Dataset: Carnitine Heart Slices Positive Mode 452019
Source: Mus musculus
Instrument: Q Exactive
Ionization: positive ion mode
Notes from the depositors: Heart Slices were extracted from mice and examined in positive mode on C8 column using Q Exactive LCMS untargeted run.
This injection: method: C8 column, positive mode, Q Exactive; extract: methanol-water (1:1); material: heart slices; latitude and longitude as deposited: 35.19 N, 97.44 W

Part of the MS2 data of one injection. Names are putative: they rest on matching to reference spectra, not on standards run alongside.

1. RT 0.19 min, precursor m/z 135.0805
53.039 14 C4H5+ (C5H6O lost)
55.019 12 C3H3O+ (C6H8 lost)
67.055 33 C5H7+ (C4H4O lost)
79.055 91 C6H7+ (C3H4O lost)
81.070 48 C6H9+ (C3H2O lost)
91.055 100 C7H7+ (C2H4O lost)
93.070 60 C7H9+ (C2H2O lost)
95.050 15 C6H7O+ (C3H4 lost)
95.086 25
105.070 33 C8H9+ (CH2O lost)
107.049 38 C7H7O+ (C2H4 lost)
107.086 48 C8H11+ (CO lost)
109.065 14 C7H9O+ (C2H2 lost)
135.080 26 precursor
What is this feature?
Ion formula C9H11O+; adduct and structure open.

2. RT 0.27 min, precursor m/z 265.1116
81.045 11 C4H5N2+
85.029 3
90.055 11
104.107 38
122.071 100 C6H8N3+
123.075 5
132.077 40
133.081 3
134.032 23
144.048 29 C6H10NOS+
200.129 2
265.110 3 precursor
Best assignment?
Ion formula C12H17N4OS+; adduct and structure open. Class: Diazines.

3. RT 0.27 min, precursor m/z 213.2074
58.066 11 C3H8N+
70.066 28 C4H8N+
72.081 36 C4H10N+
84.081 38 C5H10N+
85.076 49 C4H9N2+
90.055 13
110.071 5 C5H8N3+
112.112 100 C7H14N+
113.115 5
116.070 5
129.139 73 C7H17N2+ (C4H8N2 lost)
130.142 4
156.975 4
213.207 39 precursor
What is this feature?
Ion formula C11H25N4+; adduct and structure open.

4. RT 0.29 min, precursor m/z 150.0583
56.050 50 C3H6N+ (C2H6O2S lost)
61.011 24 C2H5S+ (C3H7NO2 lost)
74.061 3 C3H8NO+ (C2H4OS lost)
76.076 14
84.045 100 C4H6NO+ (CH6OS lost)
85.048 18
87.027 5 C4H7S+ (CH5NO2 lost)
102.055 32 C4H8NO2+ (CH4S lost)
103.059 4
104.053 32 C4H10NS+ (CH2O2 lost)
130.050 13
131.054 7
133.032 21 C5H9O2S+ (NH3 lost)
150.057 4 precursor
Best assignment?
Formula C5H11NO2S, ion [M+H]+. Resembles Methionine (C(=O)(O)C(N)CCSC) but not peak for peak; possibly an isomer. Class: Carboxylic acids and derivatives.

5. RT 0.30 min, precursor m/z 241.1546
58.066 16 C3H8N+
70.066 3 C4H8N+
72.081 2 C4H10N+
84.081 8 C5H10N+
87.044 2 C4H7O2+
104.071 2 C4H10NO2+
104.107 19 C5H14NO+
118.086 1 C5H12NO2+
126.066 1
128.107 4 C7H14NO+
137.046 1
144.102 1 C7H14NO2+ (C5H7NO lost)
196.097 5 C10H14NO3+ (C2H7N lost)
241.154 100 precursor
What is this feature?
Ion formula C12H21N2O3+; adduct and structure open.

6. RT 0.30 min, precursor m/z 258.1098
60.082 8 C3H10N+
70.066 3
84.081 3
86.097 34 C5H12N+
104.107 100 C5H14NO+
105.111 5
125.000 22 C2H6O4P+
126.066 5
132.102 12
134.045 2
137.046 3
184.073 10 C5H15NO4P+ (C3H6O2 lost)
240.054 3
258.110 26 precursor
What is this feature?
[M+H]+, C8H20NO6P, C[N+](C)(C)CCOP(=O)([O-])OCC(O)CO, Glycero-3-phosphocholine [level 2]

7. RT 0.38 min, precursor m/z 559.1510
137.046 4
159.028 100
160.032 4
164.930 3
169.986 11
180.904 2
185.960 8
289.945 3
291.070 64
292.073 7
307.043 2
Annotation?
Ion formula C20H24N8NaO10+; adduct and structure open. Class: Purine nucleosides.

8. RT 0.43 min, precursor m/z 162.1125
55.055 1
57.034 1 C3H5O+
60.081 26 C3H10N+
61.085 1
84.045 1 C4H6NO+ (C3H10O2 lost)
85.029 12 C4H5O2+ (C3H11NO lost)
101.060 1 C5H9O2+ (C2H7NO lost)
102.092 11 C5H12NO+ (C2H4O2 lost)
103.039 31 C4H7O3+ (C3H9N lost)
104.043 1
160.133 2
162.112 100 precursor
Which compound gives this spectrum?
Ion formula C7H16NO3+; adduct and structure open. Class: Organonitrogen compounds.

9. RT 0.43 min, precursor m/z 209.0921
74.024 27 C2H4NO2+
94.066 100 C6H8N+
118.065 30 C8H8N+ (C2H5NO3 lost)
120.045 30 C7H6NO+ (C3H7NO2 lost)
126.022 89
136.076 36 C8H10NO+ (C2H3NO2 lost)
146.060 72 C9H8NO+ (CH5NO2 lost)
149.107 18
150.055 22 C8H8NO2+ (C2H5NO lost)
154.942 15
156.975 23
174.055 29 C10H8NO2+ (H2O + NH3 lost)
184.970 22
192.065 61 C10H10NO3+ (NH3 lost)
Identity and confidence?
Formula C10H12N2O3, ion [M+H]+. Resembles Kynurenine (c1cccc(N)c1C(=O)CC(N)C(=O)O) but not peak for peak; possibly an isomer.

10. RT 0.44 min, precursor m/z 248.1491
60.081 10 C3H10N+
85.029 100 C4H5O2+
86.032 4
86.097 3
87.044 4
98.985 3
103.039 12 C4H7O3+
118.086 28 C5H12NO2+
130.109 3
136.062 21 C4H10NO4+
144.102 3
189.076 8 C8H13O5+ (C3H9N lost)
200.128 3
248.149 59 precursor
What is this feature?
CAR 4:0;O, C11H21NO5, [M+H]+; acylcarnitine by its class-specific fragments.

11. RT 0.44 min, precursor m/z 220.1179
72.045 11 C3H6NO+
85.029 61
85.065 10 C5H9O+
90.055 100 C3H8NO2+
98.024 14 C4H4NO2+
104.107 16
116.034 14 C4H6NO3+
124.076 17 C7H10NO+ (C2H8O4 lost)
158.060 11
175.087 19
184.097 19 C9H14NO3+ (2 H2O lost)
202.107 30 C9H16NO4+ (H2O lost)
218.138 17
220.118 48 precursor
Best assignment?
Formula C9H17NO5, ion [M+H]+. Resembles pantothenic acid (CC(C)(CO)C(O)C(=O)NCCC(=O)O) but not peak for peak; possibly an isomer.

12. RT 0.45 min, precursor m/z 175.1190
60.056 43
70.066 100 C4H8N+
71.069 5
72.081 5 C4H10N+
112.087 5 C5H10N3+ (CH5NO2 lost)
113.071 11
115.087 3 C5H11N2O+ (CH4N2O lost)
116.071 35 C5H10NO2+ (CH5N3 lost)
130.065 3
130.097 15 C5H12N3O+ (CH3NO lost)
158.060 4
158.092 11 C6H12N3O2+ (NH3 lost)
159.076 15
175.119 48 precursor
Best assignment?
[M+H]+ of Arginine (C6H14N4O2); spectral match. C(=O)(O)C(N)CCCNC(=N)N. Belongs to Organic acids and derivatives > Carboxylic acids and derivatives.

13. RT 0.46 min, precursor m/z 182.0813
86.097 16
91.055 22 C7H7+ (C2H5NO3 lost)
95.050 9 C6H7O+ (C3H5NO2 lost)
113.964 17
119.049 32 C8H7O+ (CH5NO2 lost)
123.044 44 C7H7O2+ (C2H5NO lost)
125.000 14
136.076 100 C8H10NO+ (CH2O2 lost)
137.079 8
141.959 6
147.044 16 C9H7O2+ (H2O + NH3 lost)
159.013 9
165.055 39 C9H9O3+ (NH3 lost)
182.081 6 precursor
Which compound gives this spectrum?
Ion formula C9H12NO3+; adduct and structure open. Class: Carboxylic acids and derivatives.

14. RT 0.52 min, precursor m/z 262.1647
59.050 6 C3H7O+
60.081 10 C3H10N+
85.029 100 C4H5O2+
86.097 5 C5H12N+
90.055 8 C3H8NO2+
98.985 5
132.077 30
144.102 4 C7H14NO2+
145.049 9 C6H9O4+
181.980 5
214.144 5 C11H20NO3+ (CH4O2 lost)
246.133 4
260.149 4
262.165 53 precursor
Annotation?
Level 3: CAR 5:0;O | C12H23NO5 | [M+H]+. The places of the oxygens and of any double bond are not determined.

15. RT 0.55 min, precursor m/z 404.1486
70.066 27 C4H8N+
76.022 80 C2H6NS+
84.045 32 C4H6NO+
97.065 100 C6H9O+
116.017 17 C4H6NOS+
130.050 22 C5H8NO3+
132.077 16 C4H10N3O2+
137.046 18 C4H9O5+
162.022 37 C5H8NO3S+
179.048 75 C5H11N2O3S+
181.979 17
233.059 19 C8H13N2O4S+
304.954 18
308.091 39 C10H18N3O6S+ (C6H8O lost)
What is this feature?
C16H26N3O7S+; most likely C16H25N3O7S as [M+H]+. No structure assigned. Class: Carboxylic acids and derivatives.

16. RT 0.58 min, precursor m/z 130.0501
60.056 3
84.045 37 C4H6NO+ (CH2O2 lost)
84.081 6
86.097 56
87.056 4
90.055 100
103.054 4
114.066 3
130.050 7 precursor
Best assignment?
Ion formula C5H8NO3+; adduct and structure open. Class: Carboxylic acids and derivatives.
Candidates, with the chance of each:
Pyroglutamic acid, O=C1CCC(C(=O)O)N1 as [M+H]+, p=30%
glutamic acid, NC(CCC(=O)O)C(=O)O as [M+H-H2O]+, p=4%
something else, p=66%

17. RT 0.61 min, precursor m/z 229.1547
58.066 5 C3H8N+
60.081 7 C3H10N+
70.066 29 C4H8N+
85.029 17 C4H5O2+
114.055 3 C5H8NO2+
114.092 2 C6H12NO+
116.071 2 C5H10NO2+
124.076 3 C7H10NO+
142.086 26 C7H12NO2+ (C4H9NO lost)
143.090 2
150.103 5
171.065 2
196.108 7
229.155 100 precursor
Which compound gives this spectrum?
Ion formula C11H21N2O3+; adduct and structure open.
Candidates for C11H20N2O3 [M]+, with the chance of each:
Tmap, CC(C(=O)N1CCCC1C(=O)[O-])[N+](C)(C)C, p=30%
something else, p=70%

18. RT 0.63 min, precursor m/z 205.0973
60.081 8
84.081 7
85.029 56
112.112 14
118.065 31 C8H8N+ (C3H5NO2 lost)
129.139 11
132.081 8 C9H10N+ (C2H3NO2 lost)
144.081 17 C10H10N+ (CH3NO2 lost)
146.060 80 C9H8NO+ (C2H5NO lost)
147.064 7
159.092 9 C10H11N2+ (CH2O2 lost)
181.979 9
188.071 100 C11H10NO2+ (NH3 lost)
189.074 12
Annotation?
[M+H]+ of C11H12N2O2. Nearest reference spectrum Tryptophan, OC(=O)C(N)Cc1c[nH]c2ccccc12; the fit is partial, so an isomer is as likely. The spectrum does not separate it from O=C(O)CNCc1c[nH]c2ccccc12. (Organoheterocyclic compounds > Indoles and derivatives)

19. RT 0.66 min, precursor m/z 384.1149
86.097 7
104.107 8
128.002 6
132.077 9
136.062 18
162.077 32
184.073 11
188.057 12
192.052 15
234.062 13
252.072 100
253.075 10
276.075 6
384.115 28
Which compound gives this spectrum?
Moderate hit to S-N6-succinyladenosine, O=C(O)CC(Nc1ncnc2c1ncn2C1OC(CO)C(O)C1O)C(=O)O; C14H17N5O8 as [M+H]+. The formula is firmer than the structure. Belongs to Purine nucleosides.

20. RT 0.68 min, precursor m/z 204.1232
60.081 14 C3H10N+
85.029 100 C4H5O2+
112.112 8 C7H14N+ (C2H4O4 lost)
118.065 19 C8H8N+ (CH10O4 lost)
129.139 6
132.081 5 C9H10N+ (H8O4 lost)
144.081 11
145.049 9 C6H9O4+ (C3H9N lost)
146.060 54
159.092 6
181.979 5
188.071 64
189.074 6
204.123 30 precursor
What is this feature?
Ion formula C9H18NO4+; adduct and structure open.

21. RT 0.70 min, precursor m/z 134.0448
74.024 7 C2H4NO2+ (C2H4O2 lost)
86.097 13
87.056 4
88.040 4
90.055 100 C3H8NO2+ (CO2 lost)
91.059 6
114.066 3
132.077 51
Annotation?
C4H8NO4+; most likely C4H7NO4 as [M+H]+. No structure assigned.
Candidates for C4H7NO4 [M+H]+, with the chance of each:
2-(carboxyamino)propanoic acid, CC(NC(=O)O)C(=O)O, p=14%
Aspartic acid, NC(CC(=O)O)C(=O)O, p=6%
2-[carboxy(methyl)amino]acetic acid, CN(CC(=O)O)C(=O)O, p=4%
something else, p=76%

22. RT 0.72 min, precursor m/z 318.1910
60.081 15 C3H10N+
69.070 41 C5H9+
71.050 19 C4H7O+
84.081 8 C5H10N+
85.029 31 C4H5O2+
86.097 23 C5H12N+
97.065 15 C6H9O+
115.076 27 C6H11O2+
154.941 9
157.086 8 C8H13O3+
169.986 16
197.952 11
277.918 17
318.191 100 precursor
Which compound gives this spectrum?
acylcarnitine; CAR 8:1;O2; C15H27NO6; [M+H]+.

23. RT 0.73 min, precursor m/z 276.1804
60.081 10 C3H10N+
69.071 12 C5H9+
84.081 6 C5H10N+
85.029 100 C4H5O2+
86.097 5 C5H12N+
113.000 35
136.931 12
144.102 6 C7H14NO2+
154.942 14
172.953 6
197.951 5
200.086 6
252.919 11
276.180 52 precursor
Annotation?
acylcarnitine; CAR 6:0;O; C13H25NO5; [M+H]+. The places of the oxygens and of any double bond are not determined.

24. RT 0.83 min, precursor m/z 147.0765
56.050 4 C3H6N+ (C2H5NO3 lost)
60.081 5
72.081 6
84.045 100 C4H6NO+ (CH5NO2 lost)
84.081 11
85.048 3
87.044 10
91.055 2
100.112 5
102.055 16 C4H8NO2+ (CH3NO lost)
118.065 5
122.019 3
130.050 34 C5H8NO3+ (NH3 lost)
130.086 3
Which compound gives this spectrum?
Putatively Glutamine (C5H10N2O3, [M+H]+): N=C(O)CCC(N)C(=O)O

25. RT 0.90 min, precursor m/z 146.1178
56.050 3
60.081 7 C3H10N+ (C4H6O2 lost)
72.081 10 C4H10N+ (C3H6O2 lost)
84.045 100 C4H6NO+ (C3H10O lost)
84.081 21 C5H10N+ (C2H6O2 lost)
87.045 13 C4H7O2+ (C3H9N lost)
91.055 3
100.112 3
102.055 12 C4H8NO2+ (C3H8 lost)
118.065 5
122.019 11
130.050 43
130.086 5 C6H12NO2+ (CH4 lost)
146.118 9 precursor
Best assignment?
Ion formula C7H16NO2+; adduct and structure open.

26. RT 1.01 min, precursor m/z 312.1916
67.055 13 C5H7+
69.070 13 C5H9+
70.066 11 C4H8N+
91.055 31 C7H7+
95.061 15 C5H7N2+
95.086 13 C7H11+
110.072 83 C5H8N3+
137.046 16
149.024 10 C8H5O3+
156.077 17 C6H10N3O2+
181.979 13
266.186 28 C14H24N3O2+ (CH2O2 lost)
310.175 28
312.191 100 precursor
Identity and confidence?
C15H26N3O4+; most likely C15H25N3O4 as [M+H]+. No structure assigned.
Candidates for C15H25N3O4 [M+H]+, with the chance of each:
O=C(CCCCCCCCO)NC(Cc1cnc[nH]1)C(=O)O (in silico), p=7%
CCCCCCCC(O)C(=O)NC(Cc1cnc[nH]1)C(=O)O (in silico), p=6%
something else, p=87%

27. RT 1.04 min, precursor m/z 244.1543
55.055 5 C4H7+
56.966 6
81.070 5 C6H9+
83.050 6 C5H7O+
85.029 53 C4H5O2+
86.097 5 C5H12N+
98.985 12
100.076 7 C5H10NO+
112.051 100
163.969 5
181.979 20
185.081 8 C9H13O4+ (C3H9N lost)
199.990 9
244.154 19 precursor
Which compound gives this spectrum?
Lipid: CAR 5:1 (C12H21NO4, [M+H]+).

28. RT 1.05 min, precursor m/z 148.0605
56.050 4 C3H6N+ (C2H4O4 lost)
60.082 4
72.081 2
84.045 100 C4H6NO+ (CH2O2 + H2O lost)
84.081 13
85.048 5
87.045 4
102.055 17 C4H8NO2+ (CH2O2 lost)
130.050 33 C5H8NO3+ (H2O lost)
130.086 3
131.053 3
146.060 4
146.117 3
148.060 2 precursor
What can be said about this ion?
Putatively glutamic acid (C5H9NO4, [M+H]+): NC(CCC(=O)O)C(=O)O A positional isomer or stereoisomer could give the same spectrum. Belongs to Carboxylic acids and derivatives.

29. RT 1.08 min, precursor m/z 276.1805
60.081 9 C3H10N+
69.071 8 C5H9+
85.029 100 C4H5O2+
86.032 4
97.065 5 C6H9O+
103.040 4 C4H7O3+
113.000 8
115.076 4 C6H11O2+
144.102 4
145.050 5 C6H9O4+
154.942 4
159.027 4
217.107 5 C10H17O5+ (C3H9N lost)
276.180 55 precursor
Best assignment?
acylcarnitine; CAR 6:0;O; C13H25NO5; [M+H]+.

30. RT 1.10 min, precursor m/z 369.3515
67.055 25 C5H7+
69.070 30 C5H9+
81.070 49 C6H9+
83.086 19 C6H11+
93.070 29 C7H9+
95.086 61 C7H11+
105.070 30 C8H9+
107.086 17 C8H11+
109.101 49 C8H13+
119.086 19 C9H11+
135.117 34 C10H15+
147.117 58 C11H15+
161.132 43 C12H17+
369.351 100 precursor
Annotation?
Ion formula C27H45+; adduct and structure open. Class: Steroids and steroid derivatives.
